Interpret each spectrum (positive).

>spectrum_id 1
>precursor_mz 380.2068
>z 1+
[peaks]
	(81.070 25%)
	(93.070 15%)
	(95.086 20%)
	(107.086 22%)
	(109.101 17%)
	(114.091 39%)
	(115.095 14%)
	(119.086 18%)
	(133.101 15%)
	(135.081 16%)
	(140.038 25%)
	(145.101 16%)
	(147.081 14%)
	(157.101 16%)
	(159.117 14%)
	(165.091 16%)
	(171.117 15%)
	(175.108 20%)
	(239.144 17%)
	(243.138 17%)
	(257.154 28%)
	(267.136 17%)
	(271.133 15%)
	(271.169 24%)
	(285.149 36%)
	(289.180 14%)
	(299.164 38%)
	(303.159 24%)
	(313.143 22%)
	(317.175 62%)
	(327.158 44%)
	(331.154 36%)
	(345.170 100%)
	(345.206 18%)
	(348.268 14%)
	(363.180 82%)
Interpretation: The ion is C20H30NO6+. RT 8.0 min.
Assigned peaks: m/z 363.180 C20H27O6+ loss of NH3; m/z 345.170 C20H25O5+ loss of H2O + NH3; m/z 331.154 C19H23O5+ loss of CH7NO; m/z 327.158 C20H23O4+ loss of 2 H2O + NH3; m/z 317.175 C19H25O4+ loss of CH5NO2; m/z 313.143 C19H21O4+ loss of CH9NO2; m/z 303.159 C18H23O4+ loss of C2H7NO2; m/z 299.164 C19H23O3+ loss of CH7NO3; m/z 289.180 C18H25O3+ loss of C2H5NO3; m/z 285.149 C18H21O3+ loss of C2H9NO3; m/z 271.169 C18H23O2+ loss of C2H7NO4; m/z 271.133 C17H19O3+ loss of C3H11NO3; m/z 257.154 C17H21O2+ loss of C3H9NO4; m/z 243.138 C16H19O2+ loss of C4H11NO4; m/z 239.144 C17H19O+ loss of C3H11NO5; m/z 171.117 C13H15+; m/z 165.091 C10H13O2+; m/z 159.117 C12H15+; m/z 157.101 C12H13+; m/z 147.081 C10H11O+; m/z 145.101 C11H13+; m/z 135.081 C9H11O+; m/z 133.101 C10H13+; m/z 119.086 C9H11+; m/z 109.101 C8H13+; m/z 107.086 C8H11+; m/z 95.086 C7H11+; m/z 93.070 C7H9+; m/z 81.070 C6H9+

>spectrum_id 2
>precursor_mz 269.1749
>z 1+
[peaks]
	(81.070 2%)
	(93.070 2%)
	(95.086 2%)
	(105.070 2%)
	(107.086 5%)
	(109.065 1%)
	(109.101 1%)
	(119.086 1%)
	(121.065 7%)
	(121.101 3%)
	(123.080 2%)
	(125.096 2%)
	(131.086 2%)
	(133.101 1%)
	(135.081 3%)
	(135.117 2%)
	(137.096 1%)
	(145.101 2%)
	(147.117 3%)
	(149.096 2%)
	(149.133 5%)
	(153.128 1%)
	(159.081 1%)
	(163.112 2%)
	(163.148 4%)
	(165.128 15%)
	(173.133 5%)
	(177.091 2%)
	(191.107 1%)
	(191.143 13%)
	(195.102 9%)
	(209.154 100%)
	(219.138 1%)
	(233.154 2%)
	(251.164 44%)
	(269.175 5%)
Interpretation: C15H25O4+; most likely C15H24O4 as [M+H]+. No structure assigned. RT 8.1 min.
Assigned peaks: m/z 269.175 C15H25O4+ precursor; m/z 251.164 C15H23O3+ loss of H2O; m/z 209.154 C13H21O2+ loss of C2H4O2; m/z 195.102 C11H15O3+ loss of C4H10O; m/z 191.143 C13H19O+ loss of C2H6O3; m/z 173.133 C13H17+ loss of C2H8O4; m/z 165.128 C11H17O+ loss of C4H8O3; m/z 163.148 C12H19+ loss of C3H6O4; m/z 149.133 C11H17+ loss of C4H8O4; m/z 121.065 C8H9O+ loss of C7H16O3; m/z 107.086 C8H11+ loss of C7H14O4

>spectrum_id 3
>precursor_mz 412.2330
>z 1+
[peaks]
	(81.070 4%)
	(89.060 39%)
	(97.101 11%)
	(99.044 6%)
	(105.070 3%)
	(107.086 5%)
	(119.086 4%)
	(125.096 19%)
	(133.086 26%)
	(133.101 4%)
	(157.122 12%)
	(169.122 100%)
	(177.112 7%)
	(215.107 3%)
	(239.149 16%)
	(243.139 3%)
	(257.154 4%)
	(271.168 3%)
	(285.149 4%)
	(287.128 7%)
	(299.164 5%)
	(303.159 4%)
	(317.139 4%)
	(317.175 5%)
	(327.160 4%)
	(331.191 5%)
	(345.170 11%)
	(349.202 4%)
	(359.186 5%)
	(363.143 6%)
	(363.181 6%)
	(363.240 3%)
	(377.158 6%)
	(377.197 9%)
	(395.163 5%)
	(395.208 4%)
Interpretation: C21H34NO7+; most likely C21H30O7 as [M+NH4]+. No structure assigned. RT 8.0 min.
Assigned peaks: m/z 377.197 C21H29O6+ loss of H2O + NH3; m/z 363.181 C20H27O6+ loss of CH7NO; m/z 359.186 C21H27O5+ loss of 2 H2O + NH3; m/z 349.202 C20H29O5+ loss of CH5NO2; m/z 345.170 C20H25O5+ loss of CH9NO2; m/z 331.191 C20H27O4+ loss of CH7NO3; m/z 327.160 C20H23O4+ loss of CH11NO3; m/z 317.175 C19H25O4+ loss of C2H9NO3; m/z 299.164 C19H23O3+ loss of C2H11NO4; m/z 239.149 C10H23O6+ loss of C11H11NO; m/z 177.112 C8H17O4+; m/z 169.122 C10H17O2+; m/z 157.122 C9H17O2+; m/z 133.086 C6H13O3+; m/z 125.096 C8H13O+; m/z 107.086 C8H11+; m/z 99.044 C5H7O2+; m/z 97.101 C7H13+; m/z 89.060 C4H9O2+; m/z 81.070 C6H9+

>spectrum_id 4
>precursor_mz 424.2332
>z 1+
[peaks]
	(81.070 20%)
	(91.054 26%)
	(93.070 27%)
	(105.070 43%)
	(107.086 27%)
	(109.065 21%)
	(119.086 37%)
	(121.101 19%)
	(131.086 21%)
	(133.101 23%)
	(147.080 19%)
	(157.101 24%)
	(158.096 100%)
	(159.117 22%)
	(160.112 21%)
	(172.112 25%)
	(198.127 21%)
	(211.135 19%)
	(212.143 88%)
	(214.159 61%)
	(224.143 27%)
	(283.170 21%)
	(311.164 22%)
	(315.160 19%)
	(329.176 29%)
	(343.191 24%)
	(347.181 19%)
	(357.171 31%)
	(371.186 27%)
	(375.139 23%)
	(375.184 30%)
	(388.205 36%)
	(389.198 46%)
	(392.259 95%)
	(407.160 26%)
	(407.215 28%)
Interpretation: The ion is C22H34NO7+. RT 8.0 min.
Assigned peaks: m/z 371.186 C22H27O5+ loss of 2 H2O + NH3; m/z 357.171 C21H25O5+ loss of CH9NO2; m/z 343.191 C21H27O4+ loss of CH7NO3; m/z 329.176 C20H25O4+ loss of C2H9NO3; m/z 315.160 C19H23O4+ loss of C3H11NO3; m/z 311.164 C20H23O3+ loss of C2H11NO4; m/z 283.170 C19H23O2+ loss of C3H11NO5; m/z 224.143 C16H18N+; m/z 214.159 C15H20N+; m/z 212.143 C15H18N+; m/z 211.135 C15H17N+•; m/z 198.127 C14H16N+; m/z 172.112 C12H14N+; m/z 160.112 C11H14N+; m/z 159.117 C12H15+; m/z 158.096 C11H12N+; m/z 157.101 C12H13+; m/z 147.080 C10H11O+; m/z 133.101 C10H13+; m/z 131.086 C10H11+; m/z 121.101 C9H13+; m/z 119.086 C9H11+; m/z 109.065 C7H9O+; m/z 107.086 C8H11+; m/z 105.070 C8H9+; m/z 93.070 C7H9+; m/z 91.054 C7H7+; m/z 81.070 C6H9+

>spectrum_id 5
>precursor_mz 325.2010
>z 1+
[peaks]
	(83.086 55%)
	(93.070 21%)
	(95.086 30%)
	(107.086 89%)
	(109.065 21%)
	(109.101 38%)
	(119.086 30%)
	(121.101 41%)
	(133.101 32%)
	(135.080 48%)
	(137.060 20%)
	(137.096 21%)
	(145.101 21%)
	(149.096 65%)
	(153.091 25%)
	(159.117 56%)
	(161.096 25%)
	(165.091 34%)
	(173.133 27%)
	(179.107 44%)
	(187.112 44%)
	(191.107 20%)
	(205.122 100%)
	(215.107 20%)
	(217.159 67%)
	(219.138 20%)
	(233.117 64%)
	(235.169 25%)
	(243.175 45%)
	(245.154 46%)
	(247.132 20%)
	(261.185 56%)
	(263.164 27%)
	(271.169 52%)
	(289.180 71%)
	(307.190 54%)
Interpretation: The ion is C18H29O5+. RT 8.1 min.
Assigned peaks: m/z 307.190 C18H27O4+ loss of H2O; m/z 289.180 C18H25O3+ loss of 2 H2O; m/z 271.169 C18H23O2+ loss of 3 H2O; m/z 263.164 C16H23O3+ loss of C2H6O2; m/z 261.185 C17H25O2+ loss of CH2O2 + H2O; m/z 247.132 C15H19O3+ loss of C3H10O2; m/z 245.154 C16H21O2+ loss of C2H8O3; m/z 243.175 C17H23O+ loss of CH6O4; m/z 235.169 C15H23O2+ loss of C3H6O3; m/z 219.138 C14H19O2+ loss of C4H10O3; m/z 217.159 C15H21O+ loss of C3H8O4; m/z 205.122 C13H17O2+ loss of C5H12O3; m/z 191.107 C12H15O2+ loss of C6H14O3; m/z 179.107 C11H15O2+ loss of C7H14O3; m/z 173.133 C13H17+ loss of C5H12O5; m/z 165.091 C10H13O2+ loss of C8H16O3; m/z 161.096 C11H13O+ loss of C7H16O4; m/z 159.117 C12H15+ loss of C6H14O5; m/z 153.091 C9H13O2+ loss of C9H16O3; m/z 149.096 C10H13O+ loss of C8H16O4; m/z 145.101 C11H13+ loss of C7H16O5; m/z 137.096 C9H13O+ loss of C9H16O4; m/z 137.060 C8H9O2+ loss of C10H20O3; m/z 135.080 C9H11O+ loss of C9H18O4; m/z 133.101 C10H13+ loss of C8H16O5; m/z 121.101 C9H13+; m/z 119.086 C9H11+; m/z 109.101 C8H13+; m/z 109.065 C7H9O+; m/z 107.086 C8H11+; m/z 95.086 C7H11+; m/z 93.070 C7H9+; m/z 83.086 C6H11+

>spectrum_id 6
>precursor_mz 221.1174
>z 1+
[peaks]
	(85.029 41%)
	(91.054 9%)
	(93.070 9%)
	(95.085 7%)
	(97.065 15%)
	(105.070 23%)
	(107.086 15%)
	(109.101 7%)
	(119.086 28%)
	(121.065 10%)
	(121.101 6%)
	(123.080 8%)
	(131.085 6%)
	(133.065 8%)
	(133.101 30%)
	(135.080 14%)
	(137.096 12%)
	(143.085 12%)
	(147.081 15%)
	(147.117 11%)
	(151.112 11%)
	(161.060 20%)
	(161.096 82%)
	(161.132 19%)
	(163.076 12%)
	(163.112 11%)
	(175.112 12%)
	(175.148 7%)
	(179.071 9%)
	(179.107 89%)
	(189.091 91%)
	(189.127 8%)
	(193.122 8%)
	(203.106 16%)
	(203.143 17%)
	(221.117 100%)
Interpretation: C13H17O3+; most likely C13H16O3 as [M+H]+. No structure assigned. RT 8.1 min.
Assigned peaks: m/z 221.117 C13H17O3+ precursor; m/z 203.106 C13H15O2+ loss of H2O; m/z 193.122 C12H17O2+ loss of CO; m/z 189.091 C12H13O2+ loss of CH4O; m/z 179.107 C11H15O2+ loss of C2H2O; m/z 179.071 C10H11O3+ loss of C3H6; m/z 175.112 C12H15O+ loss of CH2O2; m/z 163.112 C11H15O+ loss of C2H2O2; m/z 163.076 C10H11O2+ loss of C3H6O; m/z 161.096 C11H13O+ loss of C2H4O2; m/z 161.060 C10H9O2+ loss of C3H8O; m/z 151.112 C10H15O+ loss of C3H2O2; m/z 147.117 C11H15+ loss of C2H2O3; m/z 147.081 C10H11O+ loss of C3H6O2; m/z 143.085 C11H11+ loss of C2H6O3; m/z 137.096 C9H13O+ loss of C4H4O2; m/z 135.080 C9H11O+ loss of C4H6O2; m/z 133.101 C10H13+ loss of C3H4O3; m/z 133.065 C9H9O+ loss of C4H8O2; m/z 131.085 C10H11+ loss of C3H6O3; m/z 123.080 C8H11O+ loss of C5H6O2; m/z 121.101 C9H13+ loss of C4H4O3; m/z 121.065 C8H9O+ loss of C5H8O2; m/z 119.086 C9H11+ loss of C4H6O3; m/z 109.101 C8H13+ loss of C5H4O3; m/z 107.086 C8H11+ loss of C5H6O3; m/z 105.070 C8H9+ loss of C5H8O3; m/z 97.065 C6H9O+ loss of C7H8O2; m/z 95.085 C7H11+ loss of C6H6O3; m/z 93.070 C7H9+ loss of C6H8O3; m/z 91.054 C7H7+ loss of C6H10O3; m/z 85.029 C4H5O2+ loss of C9H12O
Chance of each structure for C13H16O3 [M+H]+: CC(=O)C=CC12OC1(C)C=CC(=O)C2(C)C 0.21; none of these 0.79

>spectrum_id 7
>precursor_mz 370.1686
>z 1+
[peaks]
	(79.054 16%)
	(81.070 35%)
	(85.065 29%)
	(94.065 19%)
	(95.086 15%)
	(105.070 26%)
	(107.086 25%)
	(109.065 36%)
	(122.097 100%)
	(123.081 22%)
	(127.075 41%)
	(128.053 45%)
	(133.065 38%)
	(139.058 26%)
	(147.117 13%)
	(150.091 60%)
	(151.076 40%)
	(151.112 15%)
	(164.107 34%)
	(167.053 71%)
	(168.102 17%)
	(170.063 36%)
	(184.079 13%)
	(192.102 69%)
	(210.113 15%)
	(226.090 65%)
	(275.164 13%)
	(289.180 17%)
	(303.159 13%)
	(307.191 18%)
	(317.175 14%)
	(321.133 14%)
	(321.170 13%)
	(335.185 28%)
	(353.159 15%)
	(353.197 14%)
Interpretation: C18H28NO5S+; most likely C18H27NO5S as [M+H]+. No structure assigned. RT 8.0 min.
Assigned peaks: m/z 321.170 C18H25O5+ loss of H3NS; m/z 307.191 C18H27O4+ loss of HNOS; m/z 303.159 C18H23O4+ loss of H5NOS; m/z 289.180 C18H25O3+ loss of H3NO2S; m/z 275.164 C17H23O3+ loss of CH5NO2S; m/z 226.090 C11H16NO2S+ loss of C7H12O3; m/z 210.113 C11H16NO3+ loss of C7H12O2S; m/z 192.102 C11H14NO2+ loss of C7H14O3S; m/z 184.079 C9H14NOS+ loss of C9H14O4; m/z 170.063 C8H12NOS+; m/z 168.102 C9H14NO2+; m/z 167.053 C9H11OS+; m/z 164.107 C10H14NO+; m/z 151.112 C10H15O+; m/z 151.076 C9H11O2+; m/z 150.091 C9H12NO+; m/z 147.117 C11H15+; m/z 139.058 C8H11S+; m/z 133.065 C9H9O+; m/z 128.053 C6H10NS+; m/z 127.075 C7H11O2+; m/z 123.081 C8H11O+; m/z 122.097 C8H12N+; m/z 109.065 C7H9O+; m/z 107.086 C8H11+; m/z 105.070 C8H9+; m/z 95.086 C7H11+; m/z 94.065 C6H8N+; m/z 85.065 C5H9O+; m/z 81.070 C6H9+; m/z 79.054 C6H7+

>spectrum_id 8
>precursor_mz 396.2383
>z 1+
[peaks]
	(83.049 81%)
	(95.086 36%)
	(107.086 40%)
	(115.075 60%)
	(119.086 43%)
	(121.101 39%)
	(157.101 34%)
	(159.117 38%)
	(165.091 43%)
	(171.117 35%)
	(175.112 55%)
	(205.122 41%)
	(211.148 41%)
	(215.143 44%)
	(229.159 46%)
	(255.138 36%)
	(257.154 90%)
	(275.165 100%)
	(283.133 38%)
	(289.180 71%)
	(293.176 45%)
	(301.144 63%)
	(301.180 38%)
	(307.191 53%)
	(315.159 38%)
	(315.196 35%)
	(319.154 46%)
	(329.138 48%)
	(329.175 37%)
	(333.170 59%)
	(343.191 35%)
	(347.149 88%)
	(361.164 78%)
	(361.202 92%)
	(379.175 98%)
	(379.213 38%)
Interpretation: C21H34NO6+; most likely C21H30O6 as [M+NH4]+. No structure assigned. RT 8.0 min.
Assigned peaks: m/z 361.202 C21H29O5+ loss of H2O + NH3; m/z 343.191 C21H27O4+ loss of 2 H2O + NH3; m/z 333.170 C19H25O5+ loss of C2H9NO; m/z 329.175 C20H25O4+ loss of CH9NO2; m/z 319.154 C18H23O5+ loss of C3H11NO; m/z 315.196 C20H27O3+ loss of CH7NO3; m/z 315.159 C19H23O4+ loss of C2H11NO2; m/z 307.191 C18H27O4+ loss of C3H7NO2; m/z 301.180 C19H25O3+ loss of C2H9NO3; m/z 301.144 C18H21O4+ loss of C3H13NO2; m/z 293.176 C17H25O4+ loss of C4H9NO2; m/z 289.180 C18H25O3+ loss of C3H9NO3; m/z 283.133 C18H19O3+ loss of C3H15NO3; m/z 275.165 C17H23O3+ loss of C4H11NO3; m/z 229.159 C16H21O+ loss of C5H13NO5; m/z 215.143 C15H19O+ loss of C6H15NO5; m/z 211.148 C16H19+ loss of C5H15NO6; m/z 205.122 C13H17O2+ loss of C8H17NO4; m/z 175.112 C12H15O+; m/z 171.117 C13H15+; m/z 165.091 C10H13O2+; m/z 159.117 C12H15+; m/z 157.101 C12H13+; m/z 121.101 C9H13+; m/z 119.086 C9H11+; m/z 115.075 C6H11O2+; m/z 107.086 C8H11+; m/z 95.086 C7H11+; m/z 83.049 C5H7O+

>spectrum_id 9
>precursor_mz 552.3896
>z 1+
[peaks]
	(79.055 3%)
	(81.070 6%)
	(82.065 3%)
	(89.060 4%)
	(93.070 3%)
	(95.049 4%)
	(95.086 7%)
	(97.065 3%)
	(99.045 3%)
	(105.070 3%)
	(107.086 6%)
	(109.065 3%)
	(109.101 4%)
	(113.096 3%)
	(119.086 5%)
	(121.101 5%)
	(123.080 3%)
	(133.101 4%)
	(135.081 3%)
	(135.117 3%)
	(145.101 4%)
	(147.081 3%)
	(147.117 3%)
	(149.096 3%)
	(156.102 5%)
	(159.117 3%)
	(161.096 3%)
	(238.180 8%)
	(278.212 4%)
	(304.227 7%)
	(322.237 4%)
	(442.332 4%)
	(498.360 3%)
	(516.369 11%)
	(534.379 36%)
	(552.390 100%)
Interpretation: The ion is C31H54NO7+. RT 8.1 min.
Assigned peaks: m/z 552.390 C31H54NO7+ precursor; m/z 534.379 C31H52NO6+ loss of H2O; m/z 516.369 C31H50NO5+ loss of 2 H2O; m/z 498.360 C31H48NO4+ loss of 3 H2O; m/z 442.332 C28H44NO3+ loss of C3H10O4; m/z 322.237 C19H32NO3+; m/z 304.227 C19H30NO2+; m/z 278.212 C17H28NO2+; m/z 238.180 C14H24NO2+; m/z 161.096 C11H13O+; m/z 159.117 C12H15+; m/z 156.102 C8H14NO2+; m/z 149.096 C10H13O+; m/z 147.117 C11H15+; m/z 147.081 C10H11O+; m/z 145.101 C11H13+; m/z 135.117 C10H15+; m/z 135.081 C9H11O+; m/z 133.101 C10H13+; m/z 123.080 C8H11O+; m/z 121.101 C9H13+; m/z 119.086 C9H11+; m/z 113.096 C7H13O+; m/z 109.101 C8H13+; m/z 109.065 C7H9O+; m/z 107.086 C8H11+; m/z 105.070 C8H9+; m/z 99.045 C5H7O2+; m/z 97.065 C6H9O+; m/z 95.086 C7H11+; m/z 95.049 C6H7O+; m/z 93.070 C7H9+; m/z 82.065 C5H8N+; m/z 81.070 C6H9+; m/z 79.055 C6H7+

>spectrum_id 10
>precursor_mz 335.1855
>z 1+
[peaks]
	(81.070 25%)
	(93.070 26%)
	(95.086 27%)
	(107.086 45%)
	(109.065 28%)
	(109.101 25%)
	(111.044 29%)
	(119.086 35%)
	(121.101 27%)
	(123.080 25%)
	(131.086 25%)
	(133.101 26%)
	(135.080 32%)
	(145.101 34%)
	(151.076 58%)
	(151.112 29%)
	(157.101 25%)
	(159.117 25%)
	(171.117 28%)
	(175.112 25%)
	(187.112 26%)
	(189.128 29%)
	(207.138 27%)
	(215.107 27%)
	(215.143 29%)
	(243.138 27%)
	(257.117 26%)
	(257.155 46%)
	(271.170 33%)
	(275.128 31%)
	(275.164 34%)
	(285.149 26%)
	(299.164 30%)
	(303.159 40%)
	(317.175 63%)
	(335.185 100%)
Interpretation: The ion is C19H27O5+. RT 8.1 min.
Assigned peaks: m/z 335.185 C19H27O5+ precursor; m/z 317.175 C19H25O4+ loss of H2O; m/z 303.159 C18H23O4+ loss of CH4O; m/z 299.164 C19H23O3+ loss of 2 H2O; m/z 285.149 C18H21O3+ loss of CH6O2; m/z 275.164 C17H23O3+ loss of C2H4O2; m/z 275.128 C16H19O4+ loss of C3H8O; m/z 271.170 C18H23O2+ loss of CH2O2 + H2O; m/z 257.155 C17H21O2+ loss of C2H6O3; m/z 257.117 C16H17O3+ loss of C3H10O2; m/z 243.138 C16H19O2+ loss of C3H8O3; m/z 215.143 C15H19O+ loss of C4H8O4; m/z 215.107 C14H15O2+ loss of C5H12O3; m/z 207.138 C13H19O2+ loss of C6H8O3; m/z 189.128 C13H17O+ loss of C6H10O4; m/z 187.112 C13H15O+ loss of C6H12O4; m/z 175.112 C12H15O+ loss of C7H12O4; m/z 171.117 C13H15+ loss of C6H12O5; m/z 159.117 C12H15+ loss of C7H12O5; m/z 157.101 C12H13+ loss of C7H14O5; m/z 151.112 C10H15O+ loss of C9H12O4; m/z 151.076 C9H11O2+ loss of C10H16O3; m/z 145.101 C11H13+ loss of C8H14O5; m/z 135.080 C9H11O+; m/z 133.101 C10H13+; m/z 131.086 C10H11+; m/z 123.080 C8H11O+; m/z 121.101 C9H13+; m/z 119.086 C9H11+; m/z 111.044 C6H7O2+; m/z 109.101 C8H13+; m/z 109.065 C7H9O+; m/z 107.086 C8H11+; m/z 95.086 C7H11+; m/z 93.070 C7H9+; m/z 81.070 C6H9+

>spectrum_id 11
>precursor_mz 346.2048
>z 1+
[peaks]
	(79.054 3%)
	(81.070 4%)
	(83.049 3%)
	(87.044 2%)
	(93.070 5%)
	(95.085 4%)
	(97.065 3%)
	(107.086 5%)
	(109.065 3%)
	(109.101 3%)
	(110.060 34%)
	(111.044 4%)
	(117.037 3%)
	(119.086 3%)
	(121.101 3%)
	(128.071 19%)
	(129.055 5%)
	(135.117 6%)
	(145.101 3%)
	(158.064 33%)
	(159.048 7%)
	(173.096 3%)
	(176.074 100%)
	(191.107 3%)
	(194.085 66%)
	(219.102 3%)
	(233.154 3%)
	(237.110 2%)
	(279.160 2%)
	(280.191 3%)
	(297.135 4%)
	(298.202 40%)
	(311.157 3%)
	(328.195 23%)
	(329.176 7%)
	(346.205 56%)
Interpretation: Ion formula probably C17H32NO4S+. RT 8.0 min.
Assigned peaks: m/z 346.205 C17H32NO4S+ precursor; m/z 328.195 C17H30NO3S+ loss of H2O; m/z 298.202 C16H28NO4+ loss of CH4S; m/z 194.085 C7H16NO3S+ loss of C10H16O; m/z 176.074 C7H14NO2S+ loss of C10H18O2; m/z 159.048 C7H11O2S+ loss of C10H21NO2; m/z 158.064 C7H12NOS+ loss of C10H20O3; m/z 135.117 C10H15+; m/z 129.055 C6H9O3+; m/z 128.071 C6H10NO2+; m/z 110.060 C6H8NO+; m/z 107.086 C8H11+; m/z 93.070 C7H9+

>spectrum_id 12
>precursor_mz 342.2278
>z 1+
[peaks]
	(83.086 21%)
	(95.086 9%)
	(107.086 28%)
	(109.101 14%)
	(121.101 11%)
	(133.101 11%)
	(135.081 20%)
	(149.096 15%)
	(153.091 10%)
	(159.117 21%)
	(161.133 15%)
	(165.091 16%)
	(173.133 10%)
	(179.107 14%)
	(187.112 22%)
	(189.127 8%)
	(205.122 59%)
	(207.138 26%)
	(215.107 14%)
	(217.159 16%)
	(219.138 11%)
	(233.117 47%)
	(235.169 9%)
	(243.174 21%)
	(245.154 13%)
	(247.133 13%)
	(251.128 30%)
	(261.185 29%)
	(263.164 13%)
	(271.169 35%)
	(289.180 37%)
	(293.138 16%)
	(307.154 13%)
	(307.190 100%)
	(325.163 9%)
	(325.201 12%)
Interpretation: C18H32NO5+; most likely C18H28O5 as [M+NH4]+. No structure assigned. RT 8.1 min.
Assigned peaks: m/z 325.201 C18H29O5+ loss of NH3; m/z 307.190 C18H27O4+ loss of H2O + NH3; m/z 289.180 C18H25O3+ loss of 2 H2O + NH3; m/z 271.169 C18H23O2+ loss of H9NO3; m/z 263.164 C16H23O3+ loss of C2H9NO2; m/z 261.185 C17H25O2+ loss of CH7NO3; m/z 247.133 C15H19O3+ loss of C3H13NO2; m/z 245.154 C16H21O2+ loss of C2H11NO3; m/z 243.174 C17H23O+ loss of CH9NO4; m/z 235.169 C15H23O2+ loss of C3H9NO3; m/z 217.159 C15H21O+ loss of C3H11NO4; m/z 207.138 C13H19O2+ loss of C5H13NO3; m/z 187.112 C13H15O+ loss of C5H17NO4; m/z 179.107 C11H15O2+ loss of C7H17NO3; m/z 173.133 C13H17+ loss of C5H15NO5; m/z 165.091 C10H13O2+ loss of C8H19NO3; m/z 161.133 C12H17+ loss of C6H15NO5; m/z 159.117 C12H15+ loss of C6H17NO5; m/z 153.091 C9H13O2+ loss of C9H19NO3; m/z 149.096 C10H13O+ loss of C8H19NO4; m/z 135.081 C9H11O+; m/z 133.101 C10H13+; m/z 121.101 C9H13+; m/z 109.101 C8H13+; m/z 107.086 C8H11+; m/z 95.086 C7H11+; m/z 83.086 C6H11+

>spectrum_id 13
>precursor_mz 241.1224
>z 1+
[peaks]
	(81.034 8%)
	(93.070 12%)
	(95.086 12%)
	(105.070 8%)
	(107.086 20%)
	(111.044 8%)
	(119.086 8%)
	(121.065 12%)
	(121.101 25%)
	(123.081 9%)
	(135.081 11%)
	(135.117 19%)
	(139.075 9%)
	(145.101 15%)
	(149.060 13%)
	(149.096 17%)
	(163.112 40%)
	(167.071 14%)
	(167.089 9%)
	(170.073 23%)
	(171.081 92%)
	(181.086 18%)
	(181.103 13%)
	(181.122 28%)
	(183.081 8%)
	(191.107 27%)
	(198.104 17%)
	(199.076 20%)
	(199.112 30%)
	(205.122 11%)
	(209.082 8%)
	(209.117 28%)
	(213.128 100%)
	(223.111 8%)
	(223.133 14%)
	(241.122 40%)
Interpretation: The ion is C16H17O2+. RT 8.1 min.
Assigned peaks: m/z 241.122 C16H17O2+ precursor; m/z 223.111 C16H15O+ loss of H2O; m/z 213.128 C15H17O+ loss of CO; m/z 199.112 C14H15O+ loss of C2H2O; m/z 199.076 C13H11O2+ loss of C3H6; m/z 198.104 C14H14O+•; m/z 191.107 C12H15O2+ loss of C4H2; m/z 183.081 C13H11O+ loss of C3H6O; m/z 171.081 C12H11O+ loss of C4H6O; m/z 170.073 C12H10O+•; m/z 149.096 C10H13O+ loss of C6H4O; m/z 149.060 C9H9O2+ loss of C7H8; m/z 145.101 C11H13+ loss of C5H4O2; m/z 139.075 C8H11O2+ loss of C8H6; m/z 135.081 C9H11O+ loss of C7H6O; m/z 123.081 C8H11O+ loss of C8H6O; m/z 121.101 C9H13+ loss of C7H4O2; m/z 121.065 C8H9O+ loss of C8H8O; m/z 119.086 C9H11+ loss of C7H6O2; m/z 111.044 C6H7O2+ loss of C10H10; m/z 107.086 C8H11+ loss of C8H6O2; m/z 105.070 C8H9+ loss of C8H8O2; m/z 95.086 C7H11+ loss of C9H6O2; m/z 93.070 C7H9+ loss of C9H8O2; m/z 81.034 C5H5O+ loss of C11H12O

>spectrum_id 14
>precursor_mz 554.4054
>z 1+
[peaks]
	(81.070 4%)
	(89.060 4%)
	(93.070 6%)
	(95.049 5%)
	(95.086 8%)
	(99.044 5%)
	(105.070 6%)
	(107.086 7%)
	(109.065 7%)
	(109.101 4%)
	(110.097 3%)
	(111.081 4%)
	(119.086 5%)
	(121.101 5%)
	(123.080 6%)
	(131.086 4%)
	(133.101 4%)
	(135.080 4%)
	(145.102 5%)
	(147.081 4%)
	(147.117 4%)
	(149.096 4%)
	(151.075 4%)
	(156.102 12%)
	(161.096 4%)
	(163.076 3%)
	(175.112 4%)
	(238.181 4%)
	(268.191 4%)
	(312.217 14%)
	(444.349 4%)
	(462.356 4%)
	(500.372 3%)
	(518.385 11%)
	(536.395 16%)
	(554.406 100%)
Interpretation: The ion is C31H56NO7+. RT 8.1 min.
Assigned peaks: m/z 554.406 C31H56NO7+ precursor; m/z 536.395 C31H54NO6+ loss of H2O; m/z 518.385 C31H52NO5+ loss of 2 H2O; m/z 312.217 C17H30NO4+; m/z 268.191 C15H26NO3+; m/z 238.181 C14H24NO2+; m/z 175.112 C12H15O+; m/z 163.076 C10H11O2+; m/z 161.096 C11H13O+; m/z 156.102 C8H14NO2+; m/z 151.075 C9H11O2+; m/z 149.096 C10H13O+; m/z 147.117 C11H15+; m/z 147.081 C10H11O+; m/z 145.102 C11H13+; m/z 135.080 C9H11O+; m/z 133.101 C10H13+; m/z 131.086 C10H11+; m/z 123.080 C8H11O+; m/z 121.101 C9H13+; m/z 119.086 C9H11+; m/z 111.081 C7H11O+; m/z 110.097 C7H12N+; m/z 109.101 C8H13+; m/z 109.065 C7H9O+; m/z 107.086 C8H11+; m/z 105.070 C8H9+; m/z 99.044 C5H7O2+; m/z 95.086 C7H11+; m/z 95.049 C6H7O+; m/z 93.070 C7H9+; m/z 81.070 C6H9+

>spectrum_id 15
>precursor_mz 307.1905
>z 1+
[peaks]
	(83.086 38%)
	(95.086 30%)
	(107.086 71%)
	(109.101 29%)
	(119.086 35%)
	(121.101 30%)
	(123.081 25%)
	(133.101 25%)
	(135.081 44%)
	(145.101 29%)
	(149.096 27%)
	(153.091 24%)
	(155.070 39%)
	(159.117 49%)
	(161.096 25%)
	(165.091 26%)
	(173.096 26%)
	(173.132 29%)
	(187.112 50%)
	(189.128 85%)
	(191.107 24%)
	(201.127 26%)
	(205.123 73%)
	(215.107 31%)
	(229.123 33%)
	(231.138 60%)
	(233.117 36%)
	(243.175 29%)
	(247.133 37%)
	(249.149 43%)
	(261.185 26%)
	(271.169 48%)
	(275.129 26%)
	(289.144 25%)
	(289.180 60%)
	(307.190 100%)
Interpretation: The ion is C18H27O4+. RT 8.1 min.
Assigned peaks: m/z 307.190 C18H27O4+ precursor; m/z 289.180 C18H25O3+ loss of H2O; m/z 271.169 C18H23O2+ loss of 2 H2O; m/z 261.185 C17H25O2+ loss of CH2O2; m/z 249.149 C15H21O3+ loss of C3H6O; m/z 247.133 C15H19O3+ loss of C3H8O; m/z 243.175 C17H23O+ loss of CH2O2 + H2O; m/z 233.117 C14H17O3+ loss of C4H10O; m/z 231.138 C15H19O2+ loss of C3H8O2; m/z 229.123 C15H17O2+ loss of C3H10O2; m/z 205.123 C13H17O2+ loss of C5H10O2; m/z 201.127 C14H17O+ loss of C4H10O3; m/z 191.107 C12H15O2+ loss of C6H12O2; m/z 189.128 C13H17O+ loss of C5H10O3; m/z 187.112 C13H15O+ loss of C5H12O3; m/z 173.132 C13H17+ loss of C5H10O4; m/z 173.096 C12H13O+ loss of C6H14O3; m/z 165.091 C10H13O2+ loss of C8H14O2; m/z 161.096 C11H13O+ loss of C7H14O3; m/z 159.117 C12H15+ loss of C6H12O4; m/z 155.070 C8H11O3+ loss of C10H16O; m/z 153.091 C9H13O2+ loss of C9H14O2; m/z 149.096 C10H13O+ loss of C8H14O3; m/z 145.101 C11H13+ loss of C7H14O4; m/z 135.081 C9H11O+ loss of C9H16O3; m/z 133.101 C10H13+ loss of C8H14O4; m/z 123.081 C8H11O+ loss of C10H16O3; m/z 121.101 C9H13+ loss of C9H14O4; m/z 119.086 C9H11+ loss of C9H16O4; m/z 109.101 C8H13+ loss of C10H14O4; m/z 107.086 C8H11+; m/z 95.086 C7H11+; m/z 83.086 C6H11+

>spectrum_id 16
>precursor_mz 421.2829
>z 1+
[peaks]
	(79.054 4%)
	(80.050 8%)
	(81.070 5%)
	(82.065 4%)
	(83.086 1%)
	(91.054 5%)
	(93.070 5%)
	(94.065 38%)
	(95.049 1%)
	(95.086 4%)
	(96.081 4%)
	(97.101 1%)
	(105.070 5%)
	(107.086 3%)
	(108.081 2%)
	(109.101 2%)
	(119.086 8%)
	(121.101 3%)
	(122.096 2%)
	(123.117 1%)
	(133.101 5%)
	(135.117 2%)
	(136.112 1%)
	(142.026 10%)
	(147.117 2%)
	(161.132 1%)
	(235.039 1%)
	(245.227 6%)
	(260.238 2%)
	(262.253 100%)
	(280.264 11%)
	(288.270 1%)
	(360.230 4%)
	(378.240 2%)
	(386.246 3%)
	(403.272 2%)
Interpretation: C20H42N2O5P+; most likely C20H41N2O5P as [M+H]+. No structure assigned. Likely class: Organic phosphoric acids and derivatives. RT 8.1 min.
Assigned peaks: m/z 280.264 C18H34NO+ loss of C2H8NO4P; m/z 262.253 C18H32N+ loss of C2H10NO5P; m/z 245.227 C18H29+ loss of C2H13N2O5P; m/z 142.026 C2H9NO4P+; m/z 133.101 C10H13+; m/z 119.086 C9H11+; m/z 105.070 C8H9+; m/z 96.081 C6H10N+; m/z 95.086 C7H11+; m/z 94.065 C6H8N+; m/z 93.070 C7H9+; m/z 91.054 C7H7+; m/z 81.070 C6H9+; m/z 80.050 C5H6N+
Chance of each structure for C20H41N2O5P [M+H]+: CCCCCCCCCC=CCCC=CC(O)C(N)COP(=O)(O)OCCN (in silico) 0.16; none of these 0.84

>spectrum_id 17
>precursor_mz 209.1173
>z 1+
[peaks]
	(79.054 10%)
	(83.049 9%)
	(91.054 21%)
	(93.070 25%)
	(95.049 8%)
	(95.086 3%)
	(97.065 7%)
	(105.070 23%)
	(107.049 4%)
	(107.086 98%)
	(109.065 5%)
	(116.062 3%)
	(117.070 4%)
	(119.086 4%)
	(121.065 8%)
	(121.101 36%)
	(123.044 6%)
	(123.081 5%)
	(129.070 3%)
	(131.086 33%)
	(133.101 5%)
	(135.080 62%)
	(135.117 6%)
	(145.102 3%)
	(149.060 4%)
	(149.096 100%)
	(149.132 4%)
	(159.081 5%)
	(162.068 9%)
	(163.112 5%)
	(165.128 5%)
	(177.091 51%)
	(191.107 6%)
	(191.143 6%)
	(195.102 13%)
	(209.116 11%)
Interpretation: The ion is C12H17O3+. RT 8.1 min.
Assigned peaks: m/z 209.116 C12H17O3+ precursor; m/z 195.102 C11H15O3+ loss of CH2; m/z 191.107 C12H15O2+ loss of H2O; m/z 177.091 C11H13O2+ loss of CH4O; m/z 165.128 C11H17O+ loss of CO2; m/z 163.112 C11H15O+ loss of CH2O2; m/z 159.081 C11H11O+ loss of CH6O2; m/z 149.096 C10H13O+ loss of C2H4O2; m/z 135.117 C10H15+ loss of C2H2O3; m/z 135.080 C9H11O+ loss of C3H6O2; m/z 133.101 C10H13+ loss of C2H4O3; m/z 131.086 C10H11+ loss of C2H6O3; m/z 123.081 C8H11O+ loss of C4H6O2; m/z 123.044 C7H7O2+ loss of C5H10O; m/z 121.101 C9H13+ loss of C3H4O3; m/z 121.065 C8H9O+ loss of C4H8O2; m/z 117.070 C9H9+ loss of C3H8O3; m/z 109.065 C7H9O+ loss of C5H8O2; m/z 107.086 C8H11+ loss of C4H6O3; m/z 105.070 C8H9+ loss of C4H8O3; m/z 97.065 C6H9O+ loss of C6H8O2; m/z 95.049 C6H7O+ loss of C6H10O2; m/z 93.070 C7H9+ loss of C5H8O3; m/z 91.054 C7H7+ loss of C5H10O3; m/z 83.049 C5H7O+ loss of C7H10O2; m/z 79.054 C6H7+ loss of C6H10O3

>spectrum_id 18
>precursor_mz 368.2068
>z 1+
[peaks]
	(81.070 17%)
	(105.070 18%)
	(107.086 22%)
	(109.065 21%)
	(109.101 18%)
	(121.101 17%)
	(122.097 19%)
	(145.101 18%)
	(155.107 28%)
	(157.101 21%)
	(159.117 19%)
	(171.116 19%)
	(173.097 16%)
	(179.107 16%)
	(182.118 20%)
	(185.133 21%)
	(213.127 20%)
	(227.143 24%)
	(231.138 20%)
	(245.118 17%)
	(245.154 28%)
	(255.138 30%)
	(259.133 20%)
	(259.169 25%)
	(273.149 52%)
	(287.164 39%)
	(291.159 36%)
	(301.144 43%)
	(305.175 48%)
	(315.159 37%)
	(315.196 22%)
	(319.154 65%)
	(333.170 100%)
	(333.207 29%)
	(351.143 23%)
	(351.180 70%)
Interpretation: The ion is C19H30NO6+. RT 8.1 min.
Assigned peaks: m/z 351.180 C19H27O6+ loss of NH3; m/z 333.170 C19H25O5+ loss of H2O + NH3; m/z 319.154 C18H23O5+ loss of CH7NO; m/z 315.159 C19H23O4+ loss of 2 H2O + NH3; m/z 305.175 C18H25O4+ loss of CH5NO2; m/z 301.144 C18H21O4+ loss of CH9NO2; m/z 291.159 C17H23O4+ loss of C2H7NO2; m/z 287.164 C18H23O3+ loss of CH7NO3; m/z 273.149 C17H21O3+ loss of C2H9NO3; m/z 259.169 C17H23O2+ loss of C2H7NO4; m/z 259.133 C16H19O3+ loss of C3H11NO3; m/z 255.138 C17H19O2+ loss of C2H11NO4; m/z 245.154 C16H21O2+ loss of C3H9NO4; m/z 231.138 C15H19O2+ loss of C4H11NO4; m/z 227.143 C16H19O+ loss of C3H11NO5; m/z 185.133 C14H17+ loss of C5H13NO6; m/z 182.118 C10H16NO2+ loss of C9H14O4; m/z 179.107 C11H15O2+ loss of C8H15NO4; m/z 173.097 C12H13O+ loss of C7H17NO5; m/z 171.116 C13H15+ loss of C6H15NO6; m/z 159.117 C12H15+; m/z 157.101 C12H13+; m/z 155.107 C9H15O2+; m/z 145.101 C11H13+; m/z 121.101 C9H13+; m/z 109.101 C8H13+; m/z 109.065 C7H9O+; m/z 107.086 C8H11+; m/z 105.070 C8H9+; m/z 81.070 C6H9+

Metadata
Source given for the study: Ocean Environmental Samples
Instrument: Q Exactive
Sample metadata: method: Q Exactive
Dataset: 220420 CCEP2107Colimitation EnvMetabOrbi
